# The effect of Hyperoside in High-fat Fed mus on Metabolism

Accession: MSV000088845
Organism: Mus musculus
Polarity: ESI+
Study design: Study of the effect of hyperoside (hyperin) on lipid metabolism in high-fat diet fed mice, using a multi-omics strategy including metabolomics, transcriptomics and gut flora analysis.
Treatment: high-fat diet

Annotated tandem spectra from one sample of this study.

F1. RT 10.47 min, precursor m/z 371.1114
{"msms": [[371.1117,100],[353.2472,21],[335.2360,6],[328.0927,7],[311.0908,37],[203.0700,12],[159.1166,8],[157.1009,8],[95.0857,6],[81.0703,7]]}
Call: The ion is C20H19O7+.
Assigned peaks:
- 81.0703 = C6H9+
- 95.0857 = C7H11+
- 157.1009 = C12H13+
- 159.1166 = C12H15+
- 203.0700 = C12H11O3+ (loss of C8H8O4)
- 311.0908 = C18H15O5+ (loss of C2H4O2)
- 371.1117 = C20H19O7+ (precursor)

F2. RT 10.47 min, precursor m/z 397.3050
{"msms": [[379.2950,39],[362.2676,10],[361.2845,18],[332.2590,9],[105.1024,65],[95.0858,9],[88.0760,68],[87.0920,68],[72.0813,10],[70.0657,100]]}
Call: The ion is C22H41N2O4+.
Assigned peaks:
- 70.0657 = C4H8N+
- 72.0813 = C4H10N+
- 87.0920 = C4H11N2+
- 88.0760 = C4H10NO+
- 95.0858 = C7H11+
- 105.1024 = C4H13N2O+
- 332.2590 = C21H34NO2+ (loss of CH7NO2)
- 361.2845 = C22H37N2O2+ (loss of 2 H2O)
- 362.2676 = C22H36NO3+ (loss of H2O + NH3)
- 379.2950 = C22H39N2O3+ (loss of H2O)

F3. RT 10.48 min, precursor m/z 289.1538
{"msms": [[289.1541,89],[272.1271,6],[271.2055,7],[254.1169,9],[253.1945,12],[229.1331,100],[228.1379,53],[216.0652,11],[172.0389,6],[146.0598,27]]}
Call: Ion C16H21N2O3+, likely [M+H]+ of C16H20N2O3; structure open.
Assigned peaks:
- 146.0598 = C9H8NO+ (loss of C7H13NO2)
- 172.0389 = C10H6NO2+ (loss of C6H15NO)
- 216.0652 = C12H10NO3+ (loss of C4H11N)
- 228.1379 = C15H18NO+ (loss of CH3NO2)
- 229.1331 = C14H17N2O+ (loss of C2H4O2)
- 254.1169 = C16H16NO2+ (loss of H2O + NH3)
- 272.1271 = C16H18NO3+ (loss of NH3)
- 289.1541 = C16H21N2O3+ (precursor)

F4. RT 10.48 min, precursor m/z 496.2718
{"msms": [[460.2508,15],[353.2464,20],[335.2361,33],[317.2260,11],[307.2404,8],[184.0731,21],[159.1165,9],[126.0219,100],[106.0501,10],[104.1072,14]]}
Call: The ion is C26H42NO6S+. Possibly formed in the source.
Assigned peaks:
- 104.1072 = C5H14NO+
- 106.0501 = C3H8NO3+
- 126.0219 = C2H8NO3S+
- 159.1165 = C12H15+
- 184.0731 = C9H12O4+•
- 317.2260 = C24H29+ (loss of C2H13NO6S)
- 335.2361 = C24H31O+ (loss of C2H11NO5S)
- 353.2464 = C24H33O2+ (loss of C2H9NO4S)
- 460.2508 = C26H38NO4S+ (loss of 2 H2O)

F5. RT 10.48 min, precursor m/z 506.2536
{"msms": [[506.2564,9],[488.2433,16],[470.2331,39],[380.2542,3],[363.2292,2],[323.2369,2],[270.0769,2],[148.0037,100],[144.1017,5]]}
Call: Ion C25H41NNaO6S+, likely [M+Na]+ of C25H41NO6S; structure open. Class: Steroids and steroid derivatives.
Assigned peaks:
- 144.1017 = C7H14NO2+
- 488.2433 = C25H39NNaO5S+ (loss of H2O)
- 506.2564 = C25H41NNaO6S+ (precursor)

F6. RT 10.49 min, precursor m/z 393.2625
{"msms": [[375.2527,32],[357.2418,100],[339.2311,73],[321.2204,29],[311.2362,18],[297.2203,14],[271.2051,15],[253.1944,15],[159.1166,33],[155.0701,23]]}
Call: Level 3: related to the [M+H]+ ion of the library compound, CC(CCC(=O)O)C1CCC2C3C(=O)C(O)C4CC(O)CCC4(C)C3CCC12C, with -CH2 (-14.0157 Da). Likely C23H36O5, observed as [M+H]+. The scaffold is a hypothesis.
Assigned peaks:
- 159.1166 = C12H15+
- 311.2362 = C22H31O+ (loss of CH6O4)
- 321.2204 = C23H29O+ (loss of H8O4)
- 339.2311 = C23H31O2+ (loss of 3 H2O)
- 357.2418 = C23H33O3+ (loss of 2 H2O)
- 375.2527 = C23H35O4+ (loss of H2O)

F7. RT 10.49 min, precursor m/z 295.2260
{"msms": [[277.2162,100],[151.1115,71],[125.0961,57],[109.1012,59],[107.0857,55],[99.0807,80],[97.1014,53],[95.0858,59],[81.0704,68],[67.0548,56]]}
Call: The ion is C18H31O3+.
Assigned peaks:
- 67.0548 = C5H7+
- 81.0704 = C6H9+
- 95.0858 = C7H11+
- 97.1014 = C7H13+ (loss of C11H18O3)
- 99.0807 = C6H11O+ (loss of C12H20O2)
- 107.0857 = C8H11+ (loss of C10H20O3)
- 109.1012 = C8H13+ (loss of C10H18O3)
- 125.0961 = C8H13O+ (loss of C10H18O2)
- 151.1115 = C10H15O+ (loss of C8H16O2)
- 277.2162 = C18H29O2+ (loss of H2O)

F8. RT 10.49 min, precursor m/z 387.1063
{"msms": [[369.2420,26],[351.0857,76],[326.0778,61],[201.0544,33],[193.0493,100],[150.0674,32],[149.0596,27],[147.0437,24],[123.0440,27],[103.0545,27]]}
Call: Ion C20H19O8+, likely [M+H]+ of C20H18O8; structure open.
Candidates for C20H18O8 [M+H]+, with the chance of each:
- 0.09 DCA-CC, COc1cc(C2Oc3c(OC)cc(C=CC(=O)O)cc3C2C(=O)O)ccc1O
- 0.04 COc1cc(C=CC(=O)O)ccc1Oc1cc(C=CC(=O)O)cc(OC)c1O
- 0.87 none of these
Assigned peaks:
- 103.0545 = C8H7+
- 123.0440 = C7H7O2+
- 147.0437 = C9H7O2+
- 149.0596 = C9H9O2+
- 150.0674 = C9H10O2+•
- 193.0493 = C10H9O4+ (loss of C10H10O4)
- 201.0544 = C12H9O3+ (loss of C8H10O5)
- 326.0778 = C18H14O6+•
- 351.0857 = C20H15O6+ (loss of 2 H2O)

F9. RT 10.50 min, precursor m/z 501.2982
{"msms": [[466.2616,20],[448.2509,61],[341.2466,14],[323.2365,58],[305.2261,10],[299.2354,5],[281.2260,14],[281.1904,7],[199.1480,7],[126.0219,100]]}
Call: Ion C25H45N2O6S+, likely [M+NH4]+ of C25H41NO6S; structure open. Class: Steroids and steroid derivatives.
Candidates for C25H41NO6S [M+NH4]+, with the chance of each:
- 0.19 CC(CC(=O)NCCS(=O)(=O)O)C1CCC2C3C(O)CC4CC(=O)CCC4(C)C3CCC12C (in silico)
- 0.05 CC12CCC3C(C(O)CC4CC(=O)CCC43C)C1CCC2CCCC(=O)NCCS(=O)(=O)O
- 0.76 none of these
Assigned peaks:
- 126.0219 = C2H8NO3S+
- 199.1480 = C15H19+
- 341.2466 = C23H33O2+ (loss of C2H12N2O4S)
- 448.2509 = C25H38NO4S+ (loss of 2 H2O + NH3)
- 466.2616 = C25H40NO5S+ (loss of H2O + NH3)

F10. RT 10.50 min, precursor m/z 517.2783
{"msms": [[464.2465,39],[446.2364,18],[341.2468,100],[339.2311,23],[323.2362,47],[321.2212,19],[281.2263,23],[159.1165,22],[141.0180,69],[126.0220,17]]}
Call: The ion is C29H41O8+.
Assigned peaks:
- 141.0180 = C6H5O4+
- 159.1165 = C12H15+
- 281.2263 = C21H29+
- 321.2212 = C23H29O+ (loss of C6H12O7)
- 323.2362 = C23H31O+ (loss of C6H10O7)
- 339.2311 = C23H31O2+ (loss of C6H10O6)
- 341.2468 = C23H33O2+ (loss of C6H8O6)

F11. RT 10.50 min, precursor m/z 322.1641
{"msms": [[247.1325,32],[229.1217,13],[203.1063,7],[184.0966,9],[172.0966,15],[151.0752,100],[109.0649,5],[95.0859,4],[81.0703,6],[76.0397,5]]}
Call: Ion C17H24NO5+, likely [M+H]+ of C17H23NO5; structure open.
Candidates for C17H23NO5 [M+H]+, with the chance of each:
- 0.22 Cc1c(O)cc2c(c1C)OC(C)(CCC(=O)NCC(=O)O)CC2 (in silico)
- 0.78 none of these
Assigned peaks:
- 76.0397 = C2H6NO2+
- 81.0703 = C6H9+
- 95.0859 = C7H11+
- 109.0649 = C7H9O+
- 151.0752 = C9H11O2+ (loss of C8H13NO3)
- 172.0966 = C8H14NO3+ (loss of C9H10O2)
- 184.0966 = C9H14NO3+ (loss of C8H10O2)
- 203.1063 = C13H15O2+ (loss of C4H9NO3)
- 229.1217 = C15H17O2+ (loss of C2H7NO3)
- 247.1325 = C15H19O3+ (loss of C2H5NO2)

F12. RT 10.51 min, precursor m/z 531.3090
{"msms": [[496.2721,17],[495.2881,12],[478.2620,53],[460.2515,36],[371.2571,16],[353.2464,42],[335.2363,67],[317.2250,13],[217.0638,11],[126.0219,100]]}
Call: Ion C26H47N2O7S+, likely [M+NH4]+ of C26H43NO7S; structure open.
Candidates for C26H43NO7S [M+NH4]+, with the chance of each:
- 0.14 CC(CCC(=O)NCCS(=O)(=O)O)C1CCC2C3C(=O)C(O)C4CC(O)CCC4(C)C3CCC12C (in silico)
- 0.14 7-oxo-taurodeoxycholate, CC(CCC(=O)NCCS(=O)(=O)O)C1CCC2C3C(=O)CC4CC(O)CCC4(C)C3CC(O)C12C
- 0.72 none of these
Assigned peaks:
- 126.0219 = C2H8NO3S+
- 317.2250 = C16H33N2O2S+
- 371.2571 = C24H35O3+ (loss of C2H12N2O4S)
- 460.2515 = C26H38NO4S+ (loss of H9NO3)
- 478.2620 = C26H40NO5S+ (loss of 2 H2O + NH3)
- 495.2881 = C26H43N2O5S+ (loss of 2 H2O)
- 496.2721 = C26H42NO6S+ (loss of H2O + NH3)
